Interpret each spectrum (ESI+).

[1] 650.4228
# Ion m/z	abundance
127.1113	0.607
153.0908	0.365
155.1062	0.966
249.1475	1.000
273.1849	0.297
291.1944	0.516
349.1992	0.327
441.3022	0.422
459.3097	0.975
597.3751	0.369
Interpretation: Likely formula C36H56O9 ([M+NH4]+, ion C36H60NO9+). (p = 0.94). RT 1234 s.
Annotated peaks: 127.1113: C8H15O+; 153.0908: C9H13O2+; 155.1062: C9H15O2+; 249.1475: C15H21O3+; 273.1849: C18H25O2+; 291.1944: C18H27O3+; 349.1992: C20H29O5+; 459.3097: C28H43O5+; 597.3751: C36H53O7+ (loss of 2 H2O + NH3)

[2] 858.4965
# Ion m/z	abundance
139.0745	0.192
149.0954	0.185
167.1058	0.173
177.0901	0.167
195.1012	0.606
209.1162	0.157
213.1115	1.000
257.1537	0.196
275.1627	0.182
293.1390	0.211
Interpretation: Composition C47H72NO13+; not identified further. (p = 0.97). RT 1236 s.
Annotated peaks: 139.0745: C8H11O2+; 149.0954: C10H13O+; 167.1058: C10H15O2+; 177.0901: C11H13O2+; 195.1012: C11H15O3+; 209.1162: C12H17O3+; 213.1115: C11H17O4+; 275.1627: C17H23O3+; 293.1390: C19H19NO2+•

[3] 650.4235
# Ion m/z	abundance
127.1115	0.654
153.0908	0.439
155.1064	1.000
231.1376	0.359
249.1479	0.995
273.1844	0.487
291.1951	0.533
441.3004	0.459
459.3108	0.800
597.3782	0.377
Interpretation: Likely formula C36H56O9 ([M+NH4]+, ion C36H60NO9+). (p = 0.94). RT 1236 s.
Annotated peaks: 127.1115: C8H15O+; 153.0908: C9H13O2+; 155.1064: C9H15O2+; 231.1376: C15H19O2+; 249.1479: C15H21O3+; 273.1844: C18H25O2+; 291.1951: C18H27O3+; 597.3782: C36H53O7+ (loss of 2 H2O + NH3)

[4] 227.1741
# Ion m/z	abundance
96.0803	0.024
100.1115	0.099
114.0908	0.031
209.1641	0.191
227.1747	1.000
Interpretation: Likely formula C12H22N2O2 ([M+H]+, ion C12H23N2O2+). (p = 0.93). RT 1241 s.
Annotated peaks: 96.0803: C6H10N+; 100.1115: C6H14N+; 114.0908: C6H12NO+; 209.1641: C12H21N2O+ (loss of H2O); 227.1747: C12H23N2O2+ (precursor)
Possible structures for C12H22N2O2 [M+H]+ (probability): 1,8-diazacyclotetradeca-7,14-diene-7,14-diol, OC1=NCCCCCC(O)=NCCCCC1: 0.41; 1,8-diazacyclotetradecane-2,7-dione, O=C1CCCCC(=O)NCCCCCCN1: 0.11; 6-(3,4,5,6-tetrahydro-2H-azepin-7-ylamino)hexanoic acid, O=C(O)CCCCCNC1=NCCCCC1: 0.06; something else: 0.42

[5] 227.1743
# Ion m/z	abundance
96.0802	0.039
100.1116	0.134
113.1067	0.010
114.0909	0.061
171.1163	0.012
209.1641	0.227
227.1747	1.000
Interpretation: Composition C12H23N2O2+; not identified further. (p = 0.99). RT 1243 s.
Annotated peaks: 96.0802: C6H10N+; 100.1116: C6H14N+; 113.1067: C6H13N2+; 114.0909: C6H12NO+; 209.1641: C12H21N2O+ (loss of H2O); 227.1747: C12H23N2O2+ (precursor)

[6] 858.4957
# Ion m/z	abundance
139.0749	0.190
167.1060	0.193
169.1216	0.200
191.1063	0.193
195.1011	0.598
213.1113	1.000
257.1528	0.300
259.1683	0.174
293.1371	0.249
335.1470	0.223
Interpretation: Composition C47H72NO13+; not identified further. (p = 0.97). RT 1248 s.
Annotated peaks: 139.0749: C8H11O2+; 167.1060: C10H15O2+; 169.1216: C10H17O2+; 191.1063: C12H15O2+; 195.1011: C11H15O3+; 213.1113: C11H17O4+; 257.1528: C17H21O2+; 259.1683: C17H23O2+; 293.1371: C16H21O5+; 335.1470: C18H23O6+

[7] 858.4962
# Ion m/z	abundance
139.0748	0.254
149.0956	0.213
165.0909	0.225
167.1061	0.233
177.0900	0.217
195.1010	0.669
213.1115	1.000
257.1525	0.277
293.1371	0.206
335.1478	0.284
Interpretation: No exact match. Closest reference: pectenotoxin 2, CC1=CC(C)CC2(C)CCC(O2)C23CCC(C)(CC(O2)C2OC(C)(CC2=O)C(O)C2CCC4(CCCC(O4)C(C)C(=O)OC4CC(C5(O)OCCC(C)C5O)OC4C=C1)O2)O3 ([M+NH4]+ 876.5104), shifted by -18.0106 (-H2O). That gives C47H72NO13+. The formula is firmer than the structure. RT 1249 s.
Annotated peaks: 139.0748: C8H11O2+; 149.0956: C10H13O+; 165.0909: C10H13O2+; 167.1061: C10H15O2+; 177.0900: C11H13O2+; 195.1010: C11H15O3+; 213.1115: C11H17O4+; 257.1525: C17H21O2+; 293.1371: C16H21O5+; 335.1478: C18H23O6+

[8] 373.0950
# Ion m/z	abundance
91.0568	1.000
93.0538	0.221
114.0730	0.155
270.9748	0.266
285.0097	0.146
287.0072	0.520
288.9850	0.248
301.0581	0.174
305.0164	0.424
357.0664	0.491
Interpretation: Not annotated. RT 1254 s.

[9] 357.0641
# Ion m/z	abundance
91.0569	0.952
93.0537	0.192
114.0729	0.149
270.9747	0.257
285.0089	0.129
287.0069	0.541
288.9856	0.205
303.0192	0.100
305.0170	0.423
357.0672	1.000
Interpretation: No annotation. RT 1255 s.

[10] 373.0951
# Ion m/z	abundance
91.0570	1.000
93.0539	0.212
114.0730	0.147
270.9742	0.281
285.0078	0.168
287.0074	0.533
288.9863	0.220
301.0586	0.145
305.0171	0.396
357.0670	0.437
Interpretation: No confident match or formula. RT 1255 s.

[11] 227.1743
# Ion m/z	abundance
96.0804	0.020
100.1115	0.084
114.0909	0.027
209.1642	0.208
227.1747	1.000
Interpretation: Likely formula C12H22N2O2 ([M+H]+, ion C12H23N2O2+). (p = 0.93). RT 1262 s.
Annotated peaks: 96.0804: C6H10N+; 100.1115: C6H14N+; 114.0909: C6H12NO+; 209.1642: C12H21N2O+ (loss of H2O); 227.1747: C12H23N2O2+ (precursor)
Possible structures for C12H22N2O2 [M+H]+ (probability): 1,8-diazacyclotetradeca-7,14-diene-7,14-diol, OC1=NCCCCCC(O)=NCCCCC1: 0.41; 1,8-diazacyclotetradecane-2,7-dione, O=C1CCCCC(=O)NCCCCCCN1: 0.11; 6-(3,4,5,6-tetrahydro-2H-azepin-7-ylamino)hexanoic acid, O=C(O)CCCCCNC1=NCCCCC1: 0.06; something else: 0.42

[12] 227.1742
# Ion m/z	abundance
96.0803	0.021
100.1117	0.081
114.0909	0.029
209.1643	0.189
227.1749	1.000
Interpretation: Likely formula C12H22N2O2 ([M+H]+, ion C12H23N2O2+). (p = 0.93). RT 1263 s.
Annotated peaks: 96.0803: C6H10N+; 100.1117: C6H14N+; 114.0909: C6H12NO+; 209.1643: C12H21N2O+ (loss of H2O); 227.1749: C12H23N2O2+ (precursor)
Possible structures for C12H22N2O2 [M+H]+ (probability): 1,8-diazacyclotetradeca-7,14-diene-7,14-diol, OC1=NCCCCCC(O)=NCCCCC1: 0.41; 1,8-diazacyclotetradecane-2,7-dione, O=C1CCCCC(=O)NCCCCCCN1: 0.11; 6-(3,4,5,6-tetrahydro-2H-azepin-7-ylamino)hexanoic acid, O=C(O)CCCCCNC1=NCCCCC1: 0.06; something else: 0.42

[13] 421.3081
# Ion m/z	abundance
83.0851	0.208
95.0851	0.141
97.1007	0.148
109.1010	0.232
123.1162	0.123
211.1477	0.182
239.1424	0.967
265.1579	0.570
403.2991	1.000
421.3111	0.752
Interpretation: No annotation. RT 1269 s.

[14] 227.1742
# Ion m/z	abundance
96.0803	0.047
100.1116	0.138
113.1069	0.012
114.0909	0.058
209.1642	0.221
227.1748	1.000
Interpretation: Composition C12H23N2O2+; not identified further. (p = 0.99). RT 1275 s.
Annotated peaks: 96.0803: C6H10N+; 100.1116: C6H14N+; 113.1069: C6H13N2+; 114.0909: C6H12NO+; 209.1642: C12H21N2O+ (loss of H2O); 227.1748: C12H23N2O2+ (precursor)

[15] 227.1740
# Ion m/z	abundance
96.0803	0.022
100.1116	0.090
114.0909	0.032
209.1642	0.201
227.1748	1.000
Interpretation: Composition C12H23N2O2+; not identified further. (p = 0.99). RT 1276 s.
Annotated peaks: 96.0803: C6H10N+; 100.1116: C6H14N+; 114.0909: C6H12NO+; 209.1642: C12H21N2O+ (loss of H2O); 227.1748: C12H23N2O2+ (precursor)

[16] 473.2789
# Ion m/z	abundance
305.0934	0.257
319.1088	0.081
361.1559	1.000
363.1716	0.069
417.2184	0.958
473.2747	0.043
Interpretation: Likely formula C28H41O4P ([M+H]+, ion C28H42O4P+). Likely class: Organic phosphoric acids and derivatives. (p = 0.92). RT 1279 s.
Annotated peaks: 305.0934: C16H18O4P+; 319.1088: C17H20O4P+; 361.1559: C20H26O4P+; 363.1716: C20H28O4P+; 417.2184: C24H34O4P+ (loss of C4H8); 473.2747: C28H42O4P+ (precursor)
Possible structures for C28H41O4P [M+H]+ (probability): CC(C)(C)c1cc2c(c(C(C)(C)C)c1)OP(=O)(O)Oc1c-2cc(C(C)(C)C)cc1C(C)(C)C: 0.49; CCCc1cc2c(c(C(C)(C)C)c1)OP(=O)(O)Oc1c(cc(CCC)cc1C(C)(C)C)CC2: 0.03; something else: 0.48

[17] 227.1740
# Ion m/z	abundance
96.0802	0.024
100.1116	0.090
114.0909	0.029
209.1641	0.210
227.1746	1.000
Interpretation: Composition C12H23N2O2+; not identified further. (p = 0.99). RT 1286 s.
Annotated peaks: 96.0802: C6H10N+; 100.1116: C6H14N+; 114.0909: C6H12NO+; 209.1641: C12H21N2O+ (loss of H2O); 227.1746: C12H23N2O2+ (precursor)

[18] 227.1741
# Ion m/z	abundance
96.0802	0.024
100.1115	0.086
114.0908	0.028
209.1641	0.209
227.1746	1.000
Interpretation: Composition C12H23N2O2+; not identified further. (p = 0.99). RT 1288 s.
Annotated peaks: 96.0802: C6H10N+; 100.1115: C6H14N+; 114.0908: C6H12NO+; 209.1641: C12H21N2O+ (loss of H2O); 227.1746: C12H23N2O2+ (precursor)

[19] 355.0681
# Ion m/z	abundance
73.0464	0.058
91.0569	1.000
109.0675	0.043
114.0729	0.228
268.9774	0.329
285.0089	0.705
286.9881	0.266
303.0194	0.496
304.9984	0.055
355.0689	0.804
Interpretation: Unassigned. RT 1291 s.

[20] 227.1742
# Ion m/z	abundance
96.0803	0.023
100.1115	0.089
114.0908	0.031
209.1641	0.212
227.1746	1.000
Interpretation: Likely formula C12H22N2O2 ([M+H]+, ion C12H23N2O2+). (p = 0.93). RT 1300 s.
Annotated peaks: 96.0803: C6H10N+; 100.1115: C6H14N+; 114.0908: C6H12NO+; 209.1641: C12H21N2O+ (loss of H2O); 227.1746: C12H23N2O2+ (precursor)
Possible structures for C12H22N2O2 [M+H]+ (probability): 1,8-diazacyclotetradeca-7,14-diene-7,14-diol, OC1=NCCCCCC(O)=NCCCCC1: 0.41; 1,8-diazacyclotetradecane-2,7-dione, O=C1CCCCC(=O)NCCCCCCN1: 0.11; 6-(3,4,5,6-tetrahydro-2H-azepin-7-ylamino)hexanoic acid, O=C(O)CCCCCNC1=NCCCCC1: 0.06; something else: 0.42

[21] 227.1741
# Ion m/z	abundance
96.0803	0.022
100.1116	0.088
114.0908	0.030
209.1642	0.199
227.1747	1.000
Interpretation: Composition C12H23N2O2+; not identified further. (p = 0.99). RT 1302 s.
Annotated peaks: 96.0803: C6H10N+; 100.1116: C6H14N+; 114.0908: C6H12NO+; 209.1642: C12H21N2O+ (loss of H2O); 227.1747: C12H23N2O2+ (precursor)

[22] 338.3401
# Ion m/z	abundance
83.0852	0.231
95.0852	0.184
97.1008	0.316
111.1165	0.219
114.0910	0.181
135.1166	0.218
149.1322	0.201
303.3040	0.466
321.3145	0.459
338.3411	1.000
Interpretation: Likely formula C22H43NO ([M+H]+, ion C22H44NO+). Likely class: Fatty Acyls. (p = 1.00). RT 1306 s.
Annotated peaks: 83.0852: C6H11+; 95.0852: C7H11+; 97.1008: C7H13+; 111.1165: C8H15+; 114.0910: C6H12NO+; 135.1166: C10H15+; 149.1322: C11H17+; 303.3040: C22H39+ (loss of H2O + NH3); 321.3145: C22H41O+ (loss of NH3); 338.3411: C22H44NO+ (precursor)

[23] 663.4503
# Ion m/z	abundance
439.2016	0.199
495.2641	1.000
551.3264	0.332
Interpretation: Level 2: Tris(2,4-di-tert-butylphenyl)phosphate | C42H63O4P | [M+H]+ | O(c1ccc(C(C)(C)C)cc1C(C)(C)C)P(=O)(Oc1ccc(C(C)(C)C)cc1C(C)(C)C)Oc1ccc(C(C)(C)C)cc1C(C)(C)C. RT 1316 s.
Annotated peaks: 439.2016: C26H32O4P+; 495.2641: C30H40O4P+; 551.3264: C34H48O4P+

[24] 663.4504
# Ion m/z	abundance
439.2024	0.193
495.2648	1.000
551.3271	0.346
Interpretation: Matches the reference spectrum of Tris(2,4-di-tert-butylphenyl)phosphate. Formula C42H63O4P, ion [M+H]+, structure CC(C)(C)c1cc(C(C)(C)C)ccc1OP(=O)(Oc1ccc(C(C)(C)C)cc1C(C)(C)C)Oc1ccc(C(C)(C)C)cc1C(C)(C)C. RT 1318 s.
Annotated peaks: 439.2024: C26H32O4P+; 495.2648: C30H40O4P+; 551.3271: C34H48O4P+

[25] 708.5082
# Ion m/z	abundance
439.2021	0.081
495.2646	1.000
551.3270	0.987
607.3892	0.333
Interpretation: Unassigned. RT 1319 s.

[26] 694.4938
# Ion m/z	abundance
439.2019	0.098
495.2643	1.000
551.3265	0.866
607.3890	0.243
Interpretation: Not annotated. RT 1321 s.

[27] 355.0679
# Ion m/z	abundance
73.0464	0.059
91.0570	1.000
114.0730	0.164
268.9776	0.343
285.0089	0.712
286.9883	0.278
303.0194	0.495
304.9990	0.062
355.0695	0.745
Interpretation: No annotation. RT 1322 s.

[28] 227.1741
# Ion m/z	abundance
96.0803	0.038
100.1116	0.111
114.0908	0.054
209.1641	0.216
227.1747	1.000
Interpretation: Composition C12H23N2O2+; not identified further. (p = 0.99). RT 1327 s.
Annotated peaks: 96.0803: C6H10N+; 100.1116: C6H14N+; 114.0908: C6H12NO+; 209.1641: C12H21N2O+ (loss of H2O); 227.1747: C12H23N2O2+ (precursor)

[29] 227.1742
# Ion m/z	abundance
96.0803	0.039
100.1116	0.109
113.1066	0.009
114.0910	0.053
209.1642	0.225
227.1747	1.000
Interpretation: Composition C12H23N2O2+; not identified further. (p = 0.99). RT 1329 s.
Annotated peaks: 96.0803: C6H10N+; 100.1116: C6H14N+; 113.1066: C6H13N2+; 114.0910: C6H12NO+; 209.1642: C12H21N2O+ (loss of H2O); 227.1747: C12H23N2O2+ (precursor)

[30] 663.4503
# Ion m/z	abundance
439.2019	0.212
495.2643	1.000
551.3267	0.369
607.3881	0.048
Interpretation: [M+H]+ of Tris(2,4-di-tert-butylphenyl)phosphate (C42H63O4P); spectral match. CC(C)(C)c1ccc(OP(=O)(Oc2ccc(C(C)(C)C)cc2C(C)(C)C)Oc2ccc(C(C)(C)C)cc2C(C)(C)C)c(C(C)(C)C)c1. (Organic acids and derivatives / Organic phosphoric acids and derivatives). RT 1330 s.
Annotated peaks: 439.2019: C26H32O4P+; 495.2643: C30H40O4P+; 551.3267: C34H48O4P+; 607.3881: C38H56O4P+ (loss of C4H8)

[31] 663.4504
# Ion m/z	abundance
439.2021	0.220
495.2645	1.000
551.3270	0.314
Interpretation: Level 2: Tris(2,4-di-tert-butylphenyl)phosphate | C42H63O4P | [M+H]+ | O(c1ccc(C(C)(C)C)cc1C(C)(C)C)P(=O)(Oc1ccc(C(C)(C)C)cc1C(C)(C)C)Oc1ccc(C(C)(C)C)cc1C(C)(C)C. RT 1332 s.
Annotated peaks: 439.2021: C26H32O4P+; 495.2645: C30H40O4P+; 551.3270: C34H48O4P+

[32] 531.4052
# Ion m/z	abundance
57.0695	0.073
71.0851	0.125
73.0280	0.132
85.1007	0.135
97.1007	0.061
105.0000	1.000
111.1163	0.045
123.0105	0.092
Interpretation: Level 3: C30H58O5S | [M+H]+ | CCCCCCCCCCCCOC(=O)CCSCCC(=O)OCCCCCCC(O)CCCCC or isomer The spectrum does not place double bonds or branches. Class: Organic acids and derivatives > Carboxylic acids and derivatives. RT 1365 s.
Annotated peaks: 71.0851: C5H11+; 73.0280: C3H5O2+; 85.1007: C6H13+; 97.1007: C7H13+; 105.0000: C3H5O2S+; 111.1163: C8H15+; 123.0105: C3H7O3S+

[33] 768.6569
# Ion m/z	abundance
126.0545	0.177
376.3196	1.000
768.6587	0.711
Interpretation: No annotation. RT 1371 s.

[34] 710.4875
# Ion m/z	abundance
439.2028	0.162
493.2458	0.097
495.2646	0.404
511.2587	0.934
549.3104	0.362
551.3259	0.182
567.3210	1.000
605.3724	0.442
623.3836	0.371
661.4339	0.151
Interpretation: Not annotated. RT 1373 s.

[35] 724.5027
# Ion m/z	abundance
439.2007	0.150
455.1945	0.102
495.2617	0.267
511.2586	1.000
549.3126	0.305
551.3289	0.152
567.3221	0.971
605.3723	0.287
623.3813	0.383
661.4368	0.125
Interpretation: Unassigned. RT 1377 s.

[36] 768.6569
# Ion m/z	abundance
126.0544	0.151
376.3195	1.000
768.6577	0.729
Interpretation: No confident match or formula. RT 1379 s.

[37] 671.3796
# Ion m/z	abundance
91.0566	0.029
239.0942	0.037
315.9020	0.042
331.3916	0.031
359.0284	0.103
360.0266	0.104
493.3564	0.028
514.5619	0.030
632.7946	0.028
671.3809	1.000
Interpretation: No confident match or formula. RT 1381 s.

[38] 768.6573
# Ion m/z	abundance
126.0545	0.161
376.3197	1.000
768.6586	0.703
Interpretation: No confident match or formula. RT 1383 s.

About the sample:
Source given for the study: environmental samples
Mass spectrometer: LTQ Orbitrap Elite
Material: bulk seawater dissolved organic matter
Extract: solid phase extraction, PPL 200 mg
Study: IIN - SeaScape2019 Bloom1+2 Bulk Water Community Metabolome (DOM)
